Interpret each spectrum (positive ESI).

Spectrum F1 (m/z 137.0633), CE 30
"137.0599","1000"  "126.9152","87"  "122.0366","93"  "119.0524","421"[C5H11OS+ loss of H2O]  "94.0651","347"  "65.0057","204"[CH5OS+ loss of C4H8O]  "55.0545","504"[C4H7+ loss of CH6O2S]
Result: Ion C5H13O2S+, likely [M+H]+ of C5H12O2S; structure open. Retention 1.7 min.

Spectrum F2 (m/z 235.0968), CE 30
"235.0972","39"[C13H15O4+ precursor]  "207.1024","15"  "203.0696","13"  "171.0585","49"  "167.0706","151"[C9H11O3+ loss of C4H4O]  "161.0596","12"  "81.0336","1000"[C5H5O+ loss of C8H10O3]
Result: Composition C13H15O4+; not identified further. Retention 1.7 min.

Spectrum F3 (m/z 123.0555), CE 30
"123.0555","1000"[C6H7N2O+ precursor]  "106.0291","10"[C6H4NO+ loss of NH3]  "105.0371","14"  "96.0447","33"[C5H6NO+ loss of HCN]  "80.0496","131"[C5H6N+ loss of HNCO]  "62.9902","23"
Result: Ion C6H7N2O+, likely [M+H]+ of C6H6N2O; structure open. Retention 1.7 min.
Candidates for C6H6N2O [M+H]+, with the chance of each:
  Nicotinamide, NC(=O)c1cccnc1 0.48
  Isonicotinamide, NC(=O)c1ccncc1 0.14
  something else 0.38

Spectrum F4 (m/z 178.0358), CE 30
"178.0353","32"[C6H12NOS2+ precursor]  "119.0526","136"[C5H11OS+ loss of CHNS]  "118.0686","13"[C5H12NS+ loss of COS]  "114.0374","1000"[C5H8NS+ loss of CH4OS]  "71.9904","136"[C2H2NS+ loss of C4H10OS]  "55.0546","136"[C4H7+ loss of C2H5NOS2]
Result: [M+H]+ of sulforaphane (C6H11NOS2); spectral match. CS(=O)CCCCN=C=S. Retention 1.7 min.

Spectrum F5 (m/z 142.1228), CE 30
"142.1229","1000"[C8H16NO+ precursor]  "97.1014","558"[C7H13+ loss of CH3NO]  "83.0856","626"[C6H11+ loss of C2H5NO]  "70.0653","980"[C4H8N+ loss of C4H8O]
Result: Composition C8H16NO+; not identified further. Retention 1.7 min.

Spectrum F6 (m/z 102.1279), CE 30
"102.1278","1000"[C6H16N+ precursor]  "74.0965","181"[C4H12N+ loss of C2H4]  "72.0809","32"[C4H10N+ loss of C2H6]  "60.0447","38"  "59.9905","11"  "58.0655","78"[C3H8N+ loss of C3H8]  "56.0499","18"
Result: Ion C6H16N+, likely [M+H]+ of C6H15N; structure open. Class: Organonitrogen compounds. Retention 1.7 min.
Candidates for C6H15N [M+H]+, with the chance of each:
  Triethylamine, CCN(CC)CC 0.45
  something else 0.55

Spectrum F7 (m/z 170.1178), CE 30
"170.1177","958"[C9H16NO2+ precursor]  "153.0910","245"[C9H13O2+ loss of NH3]  "142.1228","459"[C8H16NO+ loss of CO]  "135.0805","425"[C9H11O+ loss of H2O + NH3]  "125.0962","1000"[C8H13O+ loss of CH3NO]  "124.1123","462"[C8H14N+ loss of CH2O2]  "109.1014","101"[C8H13+ loss of CH3NO2]  "107.0856","832"[C8H11+ loss of CH5NO2]  "100.1122","102"[C6H14N+ loss of C3H2O2]  "97.1013","997"[C7H13+ loss of C2H3NO2]  "93.0701","165"[C7H9+ loss of C2H7NO2]  "86.0601","141"[C4H8NO+ loss of C5H8O]  "83.0856","618"[C6H11+ loss of C3H5NO2]  "81.0701","127"[C6H9+ loss of C3H7NO2]  "79.0543","281"[C6H7+ loss of C3H9NO2]  "67.0544","217"[C5H7+ loss of C4H9NO2]  "57.0703","103"[C4H9+ loss of C5H7NO2]  "55.0546","309"[C4H7+ loss of C5H9NO2]
Result: Composition C9H16NO2+; not identified further. Possibly formed in the source. Retention 1.7 min.

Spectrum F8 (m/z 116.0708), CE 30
"116.0707","990"[C5H10NO2+ precursor]  "107.1133","24"  "98.0600","247"[C5H8NO+ loss of H2O]  "88.0759","105"[C4H10NO+ loss of CO]  "74.0965","48"  "74.0601","151"[C3H8NO+ loss of C2H2O]  "71.0493","224"[C4H7O+ loss of CH3NO]  "70.0653","1000"[C4H8N+ loss of CH2O2]  "55.0545","205"[C4H7+ loss of CH3NO2]
Result: Ion C5H10NO2+, likely [M+H]+ of C5H9NO2; structure open. Retention 1.7 min.
Candidates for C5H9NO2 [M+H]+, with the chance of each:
  3-hydroxypiperidin-2-one, O=C1NCCCC1O 0.10
  1-hydroxy-3-methylpyrrolidin-2-one, CC1CCN(O)C1=O 0.03
  something else 0.87

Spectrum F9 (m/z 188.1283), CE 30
"171.1018","29"[C9H15O3+ loss of NH3]  "170.1176","1000"[C9H16NO2+ loss of H2O]  "170.0820","147"  "153.0910","169"[C9H13O2+ loss of H2O + NH3]  "152.1071","63"[C9H14NO+ loss of 2 H2O]  "142.1227","208"[C8H16NO+ loss of CH2O2]  "135.0804","217"[C9H11O+ loss of 2 H2O + NH3]  "125.0962","318"[C8H13O+ loss of CH5NO2]  "124.1122","163"[C8H14N+ loss of CH2O2 + H2O]  "110.0239","45"  "109.1012","31"[C8H13+ loss of CH5NO3]  "107.0856","244"[C8H11+ loss of CH7NO3]  "97.1012","212"[C7H13+ loss of C2H5NO3]  "93.0701","17"[C7H9+ loss of C2H9NO3]  "83.0855","80"[C6H11+ loss of C3H7NO3]  "79.0544","51"[C6H7+ loss of C3H11NO3]  "67.0545","46"[C5H7+ loss of C4H11NO3]  "55.0547","33"[C4H7+ loss of C5H11NO3]
Result: Level 3: related to the [M+H]+ ion of Azelaic acid, O=C(O)CCCCCCCC(=O)O, with +HN -O (-0.9840 Da). Formula C9H17NO3, [M+H]+. Treat the relationship as a lead only. Retention 1.7 min.

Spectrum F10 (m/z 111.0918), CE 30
"111.0917","1000"[C6H11N2+ precursor]  "96.0683","28"  "92.0404","11"  "86.8820","12"  "83.0603","17"[C4H7N2+ loss of C2H4]  "70.0652","90"[C4H8N+ loss of C2H3N]  "68.0535","11"  "68.0496","52"[C4H6N+ loss of C2H5N]  "55.0545","15"[C4H7+ loss of C2H4N2]
Result: Composition C6H11N2+; not identified further. Retention 1.7 min.

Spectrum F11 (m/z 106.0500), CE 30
"106.0503","31"[C3H8NO3+ precursor]  "88.0393","136"[C3H6NO2+ loss of H2O]  "64.9275","706"  "60.0447","1000"[C2H6NO+ loss of CH2O2]
Result: Ion C3H8NO3+, likely [M+H]+ of C3H7NO3; structure open. Class: Carboxylic acids and derivatives. Retention 1.7 min.
Candidates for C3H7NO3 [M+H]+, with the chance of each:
  SERINE, NC(CO)C(=O)O 0.41
  something else 0.59

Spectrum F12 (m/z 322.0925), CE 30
"322.0924","271"[C15H16NO7+ precursor]  "304.0811","36"  "276.0869","49"[C14H14NO5+ loss of CH2O2]  "258.0783","29"  "234.0759","34"  "226.0502","18"  "174.0551","57"[C10H8NO2+ loss of C5H8O5]  "164.0707","76"[C9H10NO2+ loss of C6H6O5]  "146.0602","1000"[C9H8NO+ loss of C6H8O6]
Result: Composition C15H16NO7+; not identified further. Retention 1.7 min.
Candidates, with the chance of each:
  O=C1OC2C(O)COC2(O)C1(O)Cc1c[nH]c2cccc(O)c12 as [M+H]+ (in silico) 0.08
  O=C(OC1=C(CO)N=C2C=CC=CC21)C1OC(O)(CO)C(O)C1O as [M+H-H2O]+ 0.03
  something else 0.89

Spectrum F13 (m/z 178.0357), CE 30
"178.0361","36"[C6H12NOS2+ precursor]  "119.0527","126"[C5H11OS+ loss of CHNS]  "118.0688","10"[C5H12NS+ loss of COS]  "114.0373","1000"[C5H8NS+ loss of CH4OS]  "88.0216","13"  "71.9904","124"[C2H2NS+ loss of C4H10OS]  "55.0546","126"[C4H7+ loss of C2H5NOS2]
Result: Level 2: sulforaphane | C6H11NOS2 | [M+H]+ | C(CCCS(C)=O)N=C=S. (Organosulfur compounds > Sulfoxides). Retention 1.7 min.

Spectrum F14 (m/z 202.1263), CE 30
"202.1262","1000"[C10H20NOS+ precursor]  "184.0966","14"  "156.0569","17"  "139.0752","20"  "138.1280","411"[C9H16N+ loss of CH4OS]  "121.1013","64"[C9H13+ loss of CH7NOS]  "96.0809","70"[C6H10N+ loss of C4H10OS]  "95.0858","25"[C7H11+ loss of C3H9NOS]  "93.0700","201"[C7H9+ loss of C3H11NOS]  "82.0651","59"[C5H8N+ loss of C5H12OS]  "81.0699","26"[C6H9+ loss of C4H11NOS]  "79.0541","33"[C6H7+ loss of C4H13NOS]  "65.0057","89"
Result: [M+H]+ of 9-methanesulfinylnonanenitrile (C10H19NOS); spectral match. CS(=O)CCCCCCCCC#N. Retention 1.7 min.

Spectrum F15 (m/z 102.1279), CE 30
"102.1279","1000"[C6H16N+ precursor]  "74.0966","192"[C4H12N+ loss of C2H4]  "72.0808","28"[C4H10N+ loss of C2H6]  "60.0447","24"  "59.9905","14"  "58.0655","77"[C3H8N+ loss of C3H8]  "56.0499","18"
Result: Ion C6H16N+, likely [M+H]+ of C6H15N; structure open. Class: Organonitrogen compounds. Retention 1.7 min.
Candidates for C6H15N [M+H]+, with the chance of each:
  Triethylamine, CCN(CC)CC 0.45
  something else 0.55

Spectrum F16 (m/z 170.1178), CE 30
"170.1177","916"[C9H16NO2+ precursor]  "153.0910","241"[C9H13O2+ loss of NH3]  "142.1229","424"[C8H16NO+ loss of CO]  "135.0805","439"[C9H11O+ loss of H2O + NH3]  "125.0963","996"[C8H13O+ loss of CH3NO]  "124.1123","413"[C8H14N+ loss of CH2O2]  "109.1012","115"[C8H13+ loss of CH3NO2]  "107.0856","869"[C8H11+ loss of CH5NO2]  "100.1122","97"[C6H14N+ loss of C3H2O2]  "97.1013","1000"[C7H13+ loss of C2H3NO2]  "93.0699","172"[C7H9+ loss of C2H7NO2]  "86.0602","125"[C4H8NO+ loss of C5H8O]  "83.0856","642"[C6H11+ loss of C3H5NO2]  "81.0701","108"[C6H9+ loss of C3H7NO2]  "79.0543","291"[C6H7+ loss of C3H9NO2]  "67.0544","220"[C5H7+ loss of C4H9NO2]  "57.0702","129"[C4H9+ loss of C5H7NO2]  "55.0546","344"[C4H7+ loss of C5H9NO2]
Result: Composition C9H16NO2+; not identified further. Retention 1.7 min.

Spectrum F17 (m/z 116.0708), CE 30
"116.0707","1000"[C5H10NO2+ precursor]  "98.0602","339"[C5H8NO+ loss of H2O]  "88.0759","99"[C4H10NO+ loss of CO]  "82.0653","16"  "75.0762","13"  "74.0965","23"  "74.0603","92"[C3H8NO+ loss of C2H2O]  "71.0492","172"[C4H7O+ loss of CH3NO]  "70.0653","483"[C4H8N+ loss of CH2O2]  "55.0546","203"[C4H7+ loss of CH3NO2]  "55.0183","19"[C3H3O+ loss of C2H7NO]
Result: Ion C5H10NO2+, likely [M+H]+ of C5H9NO2; structure open. Retention 1.7 min.
Candidates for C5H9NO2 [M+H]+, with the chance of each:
  3-hydroxypiperidin-2-one, O=C1NCCCC1O 0.10
  1-hydroxy-3-methylpyrrolidin-2-one, CC1CCN(O)C1=O 0.03
  something else 0.87

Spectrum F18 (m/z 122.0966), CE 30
"122.0966","1000"[C8H12N+ precursor]  "107.0733","6"[C7H9N+•]  "94.0483","8"  "81.1072","5"  "81.0697","5"[C6H9+ loss of C2H3N]  "79.0545","13"[C6H7+ loss of C2H5N]
Result: Composition C8H12N+; not identified further. Retention 1.7 min.

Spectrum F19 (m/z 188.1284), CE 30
"171.1019","33"[C9H15O3+ loss of NH3]  "170.1177","1000"[C9H16NO2+ loss of H2O]  "170.0821","136"  "153.0912","169"[C9H13O2+ loss of H2O + NH3]  "152.1068","37"[C9H14NO+ loss of 2 H2O]  "142.1230","220"[C8H16NO+ loss of CH2O2]  "135.0806","179"[C9H11O+ loss of 2 H2O + NH3]  "125.0963","295"[C8H13O+ loss of CH5NO2]  "124.1123","142"[C8H14N+ loss of CH2O2 + H2O]  "110.0239","17"  "109.1013","19"[C8H13+ loss of CH5NO3]  "107.0856","226"[C8H11+ loss of CH7NO3]  "97.1013","179"[C7H13+ loss of C2H5NO3]  "93.0699","19"[C7H9+ loss of C2H9NO3]  "83.0856","97"[C6H11+ loss of C3H7NO3]  "79.0542","57"[C6H7+ loss of C3H11NO3]  "67.0546","36"[C5H7+ loss of C4H11NO3]  "55.0546","19"[C4H7+ loss of C5H11NO3]
Result: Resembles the [M+H]+ spectrum of Azelaic acid (O=C(O)CCCCCCCC(=O)O, m/z 189.1121); the precursor differs by +HN -O. That gives C9H17NO3 ([M+H]+). Treat the relationship as a lead only. Retention 1.8 min.

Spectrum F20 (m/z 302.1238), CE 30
"302.1220","99"[C13H20NO7+ precursor]  "284.1112","26"  "158.0814","426"[C7H12NO3+ loss of C6H8O4]  "140.0708","394"[C7H10NO2+ loss of C6H10O5]  "140.0351","11"  "127.0387","57"[C6H7O3+ loss of C7H13NO4]  "116.0703","18"  "112.0759","1000"[C6H10NO+ loss of C7H10O6]  "102.8715","10"  "97.0278","11"  "85.0284","22"  "70.0653","352"[C4H8N+]  "69.0335","58"[C4H5O+]
Result: Composition C13H20NO7+; not identified further. Retention 1.8 min.

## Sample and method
Sample origin: Arabidopsis thaliana
Acquired on: Thermo Q Exactive HF hybrid Orbitrap
Sample: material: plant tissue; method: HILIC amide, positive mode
Data set: Arabidopsis Nit1 knockout metabolomics
Repository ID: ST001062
